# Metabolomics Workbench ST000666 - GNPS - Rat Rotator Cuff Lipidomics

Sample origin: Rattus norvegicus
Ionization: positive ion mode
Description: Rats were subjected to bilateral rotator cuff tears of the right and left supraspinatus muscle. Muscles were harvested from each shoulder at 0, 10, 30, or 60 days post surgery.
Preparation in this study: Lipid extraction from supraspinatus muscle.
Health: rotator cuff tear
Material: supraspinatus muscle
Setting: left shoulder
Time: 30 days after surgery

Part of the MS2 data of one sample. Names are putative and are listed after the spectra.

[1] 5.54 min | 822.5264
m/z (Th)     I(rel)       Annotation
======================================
802.535      100.0
822.532      66.1         precursor
637.519      59.4
780.554      33.0
619.470      14.5
743.463      12.1         C43H68O8P+ (C2H9NO2 lost)
184.073      4.6
[2] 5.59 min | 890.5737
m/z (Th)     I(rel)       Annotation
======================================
613.518      100.0        C40H69O4+
601.518      13.6         C39H69O4+
873.551      8.7          C46H82O13P+ (NH3 lost)
327.289      7.2          C20H39O3+
832.572      2.4
[3] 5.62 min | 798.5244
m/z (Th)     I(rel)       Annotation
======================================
792.556      100.0
730.538      38.4
613.519      35.5         C40H69O4+
184.073      19.1
339.291      8.9          C21H39O3+
788.589      3.9
327.290      2.8
647.505      2.7

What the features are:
1 (822.5264): PS 39:6, C45H76NO10P, [M+H]+; phosphatidylserine by its class-specific fragments. Sum composition; the individual chains are not resolved.
2 (890.5737): Level 3: PI 37:4 | C46H81O13P | [M+NH4]+. Only the total of carbons and double bonds is known.
3 (798.5244): Level 3: PS 37:4 | C43H76NO10P | [M+H]+.
